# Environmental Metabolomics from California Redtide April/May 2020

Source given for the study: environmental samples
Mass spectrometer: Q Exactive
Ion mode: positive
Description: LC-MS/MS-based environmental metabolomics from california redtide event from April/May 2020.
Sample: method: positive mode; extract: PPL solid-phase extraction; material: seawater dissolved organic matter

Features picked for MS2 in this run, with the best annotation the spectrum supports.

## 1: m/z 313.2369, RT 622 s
81.070 : 37 "C6H9+"; 83.086 : 28 "C6H11+"; 93.070 : 28 "C7H9+"; 95.086 : 70 "C7H11+"; 97.102 : 21 "C7H13+"; 101.060 : 22 "C5H9O2+"; 107.086 : 43 "C8H11+"; 109.101 : 70 "C8H13+"; 111.081 : 29 "C7H11O+"; 119.086 : 22 "C9H11+"; 121.101 : 40; 123.117 : 22 "C9H15+"; 133.101 : 23; 135.081 : 18 "C9H11O+"; 135.117 : 94 "C10H15+"; 137.096 : 55 "C9H13O+"; 147.117 : 18 "C11H15+"; 149.132 : 18 "C11H17+"; 151.112 : 25 "C10H15O+"; 155.107 : 25 "C9H15O2+"; 217.195 : 20 "C16H25+ (loss of C2H8O4)"; 227.179 : 28 "C17H23+ (loss of CH10O4)"; 235.206 : 19 "C16H27O+ (loss of C2H6O3)"; 245.190 : 56 "C17H25O+ (loss of CH8O3)"; 249.148 : 17; 263.200 : 100 "C17H27O2+ (loss of CH6O2)"; 281.211 : 21 "C17H29O3+ (loss of CH4O)"; 299.221 : 41 "C17H31O4+ (loss of CH2)"
Assignment: C18H33O4+; most likely C18H32O4 as [M+H]+. No structure assigned.

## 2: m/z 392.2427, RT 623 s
93.070 : 4; 111.081 : 50 "C7H11O+"; 113.060 : 3; 119.086 : 4; 121.065 : 3; 133.101 : 6; 139.075 : 100 "C8H11O2+"; 145.101 : 3; 149.060 : 35 "C9H9O2+"; 157.101 : 23 "C12H13+"; 163.075 : 18 "C10H11O2+"; 171.102 : 10 "C9H15O3+"; 183.117 : 3; 191.070 : 77 "C11H11O3+"; 209.081 : 5 "C11H13O4+"; 223.096 : 8; 223.148 : 9; 237.164 : 4; 251.143 : 4; 265.159 : 16 "C19H21O+"; 269.153 : 25; 283.169 : 22 "C19H23O2+"; 293.153 : 27 "C20H21O2+ (loss of C2H13NO3)"; 297.185 : 14 "C20H25O2+ (loss of C2H9NO3)"; 311.164 : 64 "C20H23O3+ (loss of C2H11NO2)"; 315.195 : 40 "C20H27O3+ (loss of C2H7NO2)"; 325.180 : 3; 343.190 : 20 "C21H27O4+ (loss of CH7NO)"
Assignment: C22H34NO5+; most likely C22H30O5 as [M+NH4]+. No structure assigned.
Candidates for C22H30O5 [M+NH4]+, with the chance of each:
- 0.09 COC(=O)C(C(=O)OC)C(C)=CC=CC(=O)C=CC1C(C)=CCCC1(C)C
- 0.04 COC1=CC(C)C2CC3OC(=O)CC4C(C)=C(OC)CC(C2(C)C1=O)C34C
- 0.87 other

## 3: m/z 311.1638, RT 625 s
81.071 : 57 "C6H9+"; 83.086 : 36 "C6H11+"; 93.070 : 50 "C7H9+"; 95.086 : 89 "C7H11+"; 107.086 : 68 "C8H11+"; 109.102 : 100 "C8H13+"; 111.081 : 32 "C7H11O+"; 119.086 : 33 "C9H11+"; 121.065 : 43 "C8H9O+"; 121.101 : 56; 123.081 : 33; 123.117 : 55 "C9H15+"; 125.060 : 25 "C7H9O2+"; 125.096 : 28 "C8H13O+"; 133.101 : 43; 135.081 : 45 "C9H11O+"; 135.117 : 46 "C10H15+"; 149.133 : 40 "C11H17+"; 151.112 : 25 "C10H15O+"; 163.075 : 32 "C10H11O2+"; 191.070 : 93 "C11H11O3+"; 233.190 : 35; 251.201 : 62; 269.154 : 27 "C18H21O2+ (loss of C2H2O)"; 279.196 : 65; 293.153 : 33 "C20H21O2+ (loss of H2O)"; 297.206 : 72; 311.164 : 45 "C20H23O3+ precursor"
Assignment: Ion formula C20H23O3+; adduct and structure open.

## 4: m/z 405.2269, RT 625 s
93.070 : 3; 95.086 : 3; 107.086 : 3; 109.065 : 3; 115.076 : 76 "C6H11O2+"; 135.081 : 6 "C9H11O+"; 143.070 : 100 "C7H11O3+"; 149.060 : 3; 151.112 : 3; 163.075 : 8 "C10H11O2+"; 163.112 : 8 "C11H15O+"; 169.086 : 5 "C9H13O3+"; 175.112 : 3; 187.112 : 82 "C13H15O+"; 189.127 : 5 "C13H17O+"; 195.102 : 9 "C11H15O3+"; 197.081 : 4; 203.107 : 9 "C13H15O2+"; 215.107 : 10 "C14H15O2+"; 223.096 : 21 "C12H15O4+"; 229.122 : 5 "C15H17O2+"; 247.133 : 14 "C15H19O3+"; 285.185 : 3; 313.180 : 46 "C20H25O3+ (loss of C3H8O3)"; 323.164 : 3; 341.174 : 4; 345.206 : 33 "C21H29O4+ (loss of C2H4O2)"; 387.216 : 3
Assignment: Ion formula C23H33O6+; adduct and structure open.

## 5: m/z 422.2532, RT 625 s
83.086 : 4; 93.070 : 3; 107.086 : 2; 109.065 : 2; 115.076 : 64 "C6H11O2+"; 121.101 : 3; 135.080 : 3; 143.070 : 100 "C7H11O3+"; 149.096 : 4 "C10H13O+"; 163.075 : 5 "C10H11O2+"; 163.112 : 6 "C11H15O+"; 169.086 : 4; 171.102 : 3; 187.112 : 63 "C13H15O+"; 189.127 : 4; 195.102 : 5 "C11H15O3+"; 197.081 : 5 "C10H13O4+"; 203.106 : 6 "C13H15O2+"; 209.117 : 5 "C12H17O3+"; 215.107 : 9 "C14H15O2+"; 223.096 : 18 "C12H15O4+"; 229.123 : 3; 247.133 : 15 "C15H19O3+"; 313.180 : 44 "C20H25O3+"; 323.164 : 3; 341.174 : 5 "C21H25O4+ (loss of C2H11NO2)"; 345.206 : 60 "C21H29O4+ (loss of C2H7NO2)"; 373.201 : 2
Assignment: C23H36NO6+; most likely C23H32O6 as [M+NH4]+. No structure assigned.

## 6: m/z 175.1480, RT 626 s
81.070 : 4; 91.055 : 3; 95.086 : 4 "C7H11+ (loss of C6H8)"; 105.070 : 11 "C8H9+ (loss of C5H10)"; 107.086 : 2; 119.086 : 40 "C9H11+ (loss of C4H8)"; 133.101 : 100; 147.117 : 8 "C11H15+ (loss of C2H4)"; 160.125 : 2; 175.148 : 79 "C13H19+ precursor"
Assignment: Ion formula C13H19+; adduct and structure open.

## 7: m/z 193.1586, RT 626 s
81.070 : 9 "C6H9+"; 91.055 : 3; 93.070 : 6 "C7H9+"; 95.086 : 15 "C7H11+ (loss of C6H10O)"; 105.070 : 7 "C8H9+ (loss of C5H12O)"; 107.086 : 12 "C8H11+ (loss of C5H10O)"; 109.065 : 2; 109.101 : 21 "C8H13+ (loss of C5H8O)"; 119.086 : 24 "C9H11+ (loss of C4H10O)"; 121.101 : 4; 123.081 : 3; 123.117 : 12 "C9H15+ (loss of C4H6O)"; 133.101 : 100; 135.117 : 43 "C10H15+ (loss of C3H6O)"; 137.096 : 7 "C9H13O+ (loss of C4H8)"; 137.132 : 4 "C10H17+ (loss of C3H4O)"; 147.117 : 6 "C11H15+ (loss of C2H6O)"; 149.132 : 3; 175.148 : 58 "C13H19+ (loss of H2O)"; 193.159 : 19 "C13H21O+ precursor"
Assignment: C13H21O+; most likely C13H20O as [M+H]+. No structure assigned.
Candidates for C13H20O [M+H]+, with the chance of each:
- 0.09 Ionone, CC(=O)C=CC1C(C)=CCCC1(C)C
- 0.05 1-(3-methyl-6-prop-1-en-2-ylcyclohex-2-en-1-yl)propan-2-one, C=C(C)C1CCC(C)=CC1CC(C)=O
- 0.04 pseudoionone, CC(=O)C=CC=C(C)CCC=C(C)C
- 0.82 other

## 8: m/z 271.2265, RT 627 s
81.070 : 22 "C6H9+"; 83.086 : 20 "C6H11+"; 85.065 : 4 "C5H9O+"; 87.081 : 8 "C5H11O+"; 95.086 : 42 "C7H11+"; 97.102 : 33 "C7H13+"; 99.081 : 3; 105.070 : 3; 107.086 : 11 "C8H11+"; 109.101 : 100 "C8H13+"; 111.117 : 9 "C8H15+"; 113.096 : 4; 119.086 : 6 "C9H11+"; 121.101 : 10; 123.117 : 69 "C9H15+"; 125.133 : 3; 127.112 : 17 "C8H15O+"; 133.101 : 15; 135.117 : 3; 137.132 : 31 "C10H17+"; 147.117 : 8 "C11H15+"; 161.132 : 7; 163.148 : 14; 193.195 : 28 "C14H25+ (loss of C2H6O3)"; 203.179 : 24 "C15H23+ (loss of CH8O3)"; 211.205 : 4; 221.190 : 13 "C15H25O+ (loss of CH6O2)"; 239.200 : 3
Assignment: Ion formula C16H31O3+; adduct and structure open.

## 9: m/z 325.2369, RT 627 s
81.070 : 31 "C6H9+"; 83.086 : 30 "C6H11+"; 93.070 : 18 "C7H9+"; 95.086 : 60 "C7H11+"; 97.102 : 18 "C7H13+"; 107.086 : 33 "C8H11+"; 109.065 : 12 "C7H9O+"; 109.102 : 100 "C8H13+"; 111.081 : 13 "C7H11O+"; 119.086 : 17 "C9H11+"; 121.101 : 32; 123.081 : 14; 123.117 : 47 "C9H15+"; 125.096 : 12 "C8H13O+"; 133.101 : 15; 135.117 : 21 "C10H15+"; 137.096 : 15 "C9H13O+"; 137.132 : 18 "C10H17+"; 139.075 : 12; 149.132 : 35 "C11H17+"; 151.112 : 17 "C10H15O+"; 151.148 : 22; 163.148 : 18 "C12H19+"; 265.158 : 11; 265.216 : 31; 275.201 : 20 "C18H27O2+ (loss of CH6O2)"; 293.153 : 14; 293.211 : 48 "C18H29O3+ (loss of CH4O)"
Assignment: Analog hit: FA 18:2;O3 | [M+H-H2O]+ | delta +14.0157 | +CH2. Ion formula C19H33O4+. The link is tentative.

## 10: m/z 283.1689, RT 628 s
81.070 : 21 "C6H9+"; 83.086 : 12 "C6H11+"; 85.065 : 11 "C5H9O+"; 89.060 : 9; 93.070 : 14 "C7H9+"; 95.086 : 35 "C7H11+"; 101.060 : 11 "C5H9O2+"; 107.086 : 19 "C8H11+"; 109.102 : 48 "C8H13+"; 111.081 : 10 "C7H11O+"; 119.086 : 15 "C9H11+"; 121.101 : 22; 123.081 : 18; 123.117 : 15 "C9H15+"; 127.112 : 9 "C8H15O+"; 133.101 : 28; 135.117 : 13 "C10H15+"; 145.101 : 11; 149.133 : 14 "C11H17+"; 157.101 : 100 "C12H13+"; 159.117 : 12 "C12H15+"; 171.117 : 19 "C13H15+"; 173.096 : 9 "C12H13O+"; 173.133 : 10 "C13H17+"; 199.112 : 19 "C14H15O+ (loss of C5H8O)"; 223.149 : 27 "C17H19+ (loss of C2H4O2)"; 255.174 : 16 "C18H23O+ (loss of CO)"; 283.169 : 49 "C19H23O2+ precursor"
Assignment: Ion formula C19H23O2+; adduct and structure open.

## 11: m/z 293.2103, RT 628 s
81.070 : 21 "C6H9+"; 83.085 : 13 "C6H11+"; 93.070 : 17 "C7H9+"; 95.086 : 31 "C7H11+"; 107.086 : 27 "C8H11+"; 109.101 : 44 "C8H13+"; 111.081 : 12 "C7H11O+"; 119.086 : 15 "C9H11+"; 121.101 : 27; 123.081 : 17; 123.117 : 22 "C9H15+"; 133.101 : 14; 135.117 : 23 "C10H15+"; 145.101 : 13; 147.117 : 10 "C11H15+"; 149.096 : 11 "C10H13O+"; 149.132 : 19 "C11H17+"; 151.112 : 16 "C10H15O+"; 159.117 : 22 "C12H15+"; 161.132 : 11 "C12H17+"; 163.112 : 23 "C11H15O+"; 173.132 : 15 "C13H17+"; 215.179 : 23 "C16H23+ (loss of C2H6O3)"; 219.138 : 19 "C14H19O2+ (loss of C4H10O)"; 233.190 : 43 "C16H25O+ (loss of C2H4O2)"; 243.174 : 18 "C17H23O+ (loss of CH6O2)"; 261.185 : 100 "C17H25O2+ (loss of CH4O)"; 293.210 : 85 "C18H29O3+ precursor"
Assignment: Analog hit: Methyl jasmonate | CCC=CCC1C(=O)CCC1CC(=O)OC | [M+H]+ | delta +68.0626 | +C5H8. So [M+H]+ of C18H28O3. Treat the relationship as a lead only. May be an in-source fragment of 9.

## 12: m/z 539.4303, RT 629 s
79.055 : 25 "C6H7+"; 81.070 : 100 "C6H9+"; 83.050 : 35 "C5H7O+"; 93.070 : 47 "C7H9+"; 95.086 : 81 "C7H11+"; 99.081 : 24 "C6H11O+"; 107.086 : 62 "C8H11+"; 109.065 : 50 "C7H9O+"; 109.101 : 63 "C8H13+"; 119.086 : 31 "C9H11+"; 121.101 : 57; 123.117 : 49 "C9H15+"; 127.075 : 57 "C7H11O2+"; 133.101 : 33; 135.117 : 47 "C10H15+"; 137.132 : 27 "C10H17+"; 139.112 : 85 "C9H15O+"; 147.117 : 29 "C11H15+"; 149.132 : 34 "C11H17+"; 161.132 : 33 "C12H17+"; 163.148 : 42 "C12H19+"; 175.148 : 31 "C13H19+"; 189.164 : 28 "C14H21+"; 361.310 : 23 "C24H41O2+"; 387.325 : 24; 405.336 : 26 "C26H45O3+"; 485.399 : 23 "C32H53O3+ (loss of 3 H2O)"; 503.409 : 23 "C32H55O4+ (loss of 2 H2O)"
Assignment: Best ion formula, uncertain: C32H59O6+. Another ion of the same compound would help confirm this.

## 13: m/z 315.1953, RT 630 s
81.071 : 10 "C6H9+"; 85.065 : 5 "C5H9O+"; 93.070 : 7 "C7H9+"; 95.086 : 11 "C7H11+"; 105.070 : 6 "C8H9+"; 107.086 : 12 "C8H11+"; 109.102 : 13 "C8H13+"; 111.081 : 12 "C7H11O+"; 115.076 : 40 "C6H11O2+"; 119.086 : 8 "C9H11+"; 121.101 : 11; 123.081 : 6; 123.117 : 7 "C9H15+"; 133.101 : 10; 135.081 : 6 "C9H11O+"; 139.075 : 11 "C8H11O2+"; 143.070 : 38 "C7H11O3+"; 145.101 : 9; 151.075 : 5 "C9H11O2+"; 157.101 : 100 "C12H13+"; 159.117 : 7 "C12H15+"; 171.117 : 14 "C13H15+"; 173.096 : 10 "C12H13O+"; 185.096 : 8 "C13H13O+"; 199.112 : 19 "C14H15O+"; 255.174 : 17 "C18H23O+ (loss of C2H4O2)"; 283.169 : 34 "C19H23O2+ (loss of CH4O)"; 315.196 : 38 "C20H27O3+ precursor"
Assignment: Ion formula C20H27O3+; adduct and structure open.

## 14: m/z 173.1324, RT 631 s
91.055 : 1; 95.086 : 1; 103.076 : 1; 105.070 : 1; 117.070 : 1; 119.086 : 5 "C9H11+ (loss of C4H6)"; 128.062 : 1; 129.070 : 1; 131.086 : 15 "C10H11+ (loss of C3H6)"; 133.101 : 2; 143.086 : 7 "C11H11+ (loss of C2H6)"; 144.093 : 2; 145.101 : 10; 158.109 : 36 "C12H14+•"; 171.117 : 2; 173.133 : 100 "C13H17+ precursor"
Assignment: Ion formula C13H17+; adduct and structure open.

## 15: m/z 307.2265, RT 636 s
79.055 : 4 "C6H7+"; 81.070 : 5 "C6H9+"; 93.070 : 4 "C7H9+"; 95.086 : 9 "C7H11+"; 105.070 : 4; 107.086 : 13 "C8H11+"; 109.102 : 10 "C8H13+"; 119.086 : 6 "C9H11+"; 121.101 : 8; 123.081 : 5; 123.117 : 4; 133.101 : 6; 135.117 : 11 "C10H15+"; 145.101 : 4; 147.117 : 8 "C11H15+"; 149.096 : 7 "C10H13O+"; 149.132 : 4; 151.112 : 8 "C10H15O+"; 159.117 : 4 "C12H15+"; 163.112 : 17 "C11H15O+"; 173.132 : 4 "C13H17+"; 175.148 : 7 "C13H19+"; 177.127 : 5 "C12H17O+"; 229.195 : 4 "C17H25+ (loss of C2H6O3)"; 247.206 : 22 "C17H27O+ (loss of C2H4O2)"; 257.190 : 7 "C18H25O+ (loss of CH6O2)"; 275.200 : 100 "C18H27O2+ (loss of CH4O)"; 307.227 : 16 "C19H31O3+ precursor"
Assignment: Ion formula C19H31O3+; adduct and structure open.

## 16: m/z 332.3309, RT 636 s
81.071 : 1; 91.055 : 45 "C7H7+"; 95.086 : 3 "C7H11+"; 109.101 : 4 "C8H13+"; 119.086 : 2; 121.101 : 1; 123.117 : 2; 240.268 : 27 "C16H34N+ (loss of C7H8)"; 272.143 : 3; 332.331 : 100 "C23H42N+ precursor"
Assignment: [M]+ of C23H42N: Benzyl-dimethyl-tetradecylammonium, CCCCCCCCCCCCCC[N+](C)(C)Cc1ccccc1, or an isomer much like it. Likely class: Benzene and substituted derivatives.
Candidates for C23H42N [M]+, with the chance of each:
- 0.92 Benzyl-dimethyl-tetradecylammonium, CCCCCCCCCCCCCC[N+](C)(C)Cc1ccccc1
- 0.08 other

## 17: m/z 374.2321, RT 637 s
81.070 : 9 "C6H9+"; 95.086 : 15 "C7H11+"; 107.086 : 7 "C8H11+"; 109.102 : 17 "C8H13+"; 119.086 : 18 "C9H11+"; 121.101 : 9; 123.117 : 9 "C9H15+"; 135.117 : 6 "C10H15+"; 181.122 : 7 "C11H17O2+"; 183.117 : 10 "C14H15+"; 195.117 : 7 "C15H15+"; 223.148 : 40 "C17H19+"; 229.195 : 7 "C17H25+"; 237.164 : 16 "C18H21+"; 247.148 : 13 "C19H19+"; 247.205 : 10 "C17H27O+"; 265.159 : 100 "C19H21O+"; 265.216 : 14 "C17H29O2+"; 275.143 : 7 "C20H19O+ (loss of C2H13NO3)"; 275.201 : 13 "C18H27O2+ (loss of C4H5NO2)"; 279.232 : 11; 293.154 : 65 "C20H21O2+ (loss of C2H11NO2)"; 293.208 : 17; 297.185 : 70 "C20H25O2+ (loss of C2H7NO2)"; 307.169 : 9 "C21H23O2+ (loss of CH9NO2)"; 311.221 : 12; 325.180 : 49 "C21H25O3+ (loss of CH7NO)"; 325.236 : 8
Assignment: Best ion formula, uncertain: C22H32NO4+.

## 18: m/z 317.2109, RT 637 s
81.070 : 7 "C6H9+"; 93.070 : 9 "C7H9+"; 95.086 : 10 "C7H11+"; 105.070 : 7 "C8H9+"; 107.086 : 12 "C8H11+"; 109.101 : 10 "C8H13+"; 115.076 : 60 "C6H11O2+"; 119.086 : 14 "C9H11+"; 121.101 : 8; 123.081 : 7; 131.086 : 6 "C10H11+"; 133.101 : 19; 135.080 : 6 "C9H11O+"; 137.096 : 6 "C9H13O+"; 143.070 : 87 "C7H11O3+"; 145.101 : 6; 147.081 : 6 "C10H11O+"; 149.096 : 6 "C10H13O+"; 157.101 : 10 "C12H13+"; 159.117 : 100 "C12H15+"; 171.117 : 6 "C13H15+"; 225.164 : 7 "C17H21+ (loss of C3H8O3)"; 239.179 : 6 "C18H23+ (loss of C2H6O3)"; 257.190 : 7 "C18H25O+ (loss of C2H4O2)"; 267.174 : 8 "C19H23O+ (loss of CH6O2)"; 285.185 : 32 "C19H25O2+ (loss of CH4O)"; 299.200 : 7 "C20H27O2+ (loss of H2O)"; 317.211 : 42 "C20H29O3+ precursor"
Assignment: Ion formula C20H29O3+; adduct and structure open.

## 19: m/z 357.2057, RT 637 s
81.071 : 27 "C6H9+"; 83.086 : 13 "C6H11+"; 93.070 : 16 "C7H9+"; 95.086 : 43 "C7H11+"; 97.102 : 12 "C7H13+"; 107.086 : 23 "C8H11+"; 109.102 : 45 "C8H13+"; 119.086 : 33 "C9H11+"; 121.101 : 25; 123.081 : 15; 123.117 : 24 "C9H15+"; 133.101 : 20; 135.117 : 16 "C10H15+"; 137.096 : 13 "C9H13O+"; 137.132 : 12 "C10H17+"; 157.101 : 13 "C12H13+"; 183.117 : 15 "C14H15+"; 195.117 : 12 "C15H15+"; 202.989 : 22; 223.148 : 46 "C17H19+"; 237.164 : 18 "C18H21+"; 247.148 : 17 "C19H19+"; 265.159 : 100 "C19H21O+ (loss of C3H8O3)"; 275.200 : 15 "C18H27O2+ (loss of C4H2O2)"; 293.153 : 41 "C20H21O2+ (loss of C2H8O2)"; 297.184 : 44; 325.180 : 32 "C21H25O3+ (loss of CH4O)"; 357.204 : 36 "C22H29O4+ precursor"
Assignment: Ion formula C22H29O4+; adduct and structure open.

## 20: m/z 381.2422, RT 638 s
81.070 : 25 "C6H9+"; 83.086 : 14 "C6H11+"; 93.070 : 18 "C7H9+"; 95.086 : 40 "C7H11+"; 97.065 : 13 "C6H9O+"; 105.070 : 15 "C8H9+"; 107.086 : 32 "C8H11+"; 109.065 : 12 "C7H9O+"; 109.101 : 40 "C8H13+"; 119.086 : 100 "C9H11+"; 121.101 : 29; 123.081 : 30; 123.117 : 21 "C9H15+"; 133.101 : 22; 135.081 : 17 "C9H11O+"; 135.117 : 17 "C10H15+"; 137.096 : 12 "C9H13O+"; 145.101 : 11; 147.117 : 17 "C11H15+"; 149.133 : 12 "C11H17+"; 157.101 : 13 "C12H13+"; 159.117 : 14 "C12H15+"; 163.112 : 25 "C11H15O+"; 209.133 : 25 "C16H17+"; 227.143 : 30 "C16H19O+"; 323.207 : 23; 351.239 : 26; 363.240 : 13
Assignment: Ion formula C25H33O3+; adduct and structure open.
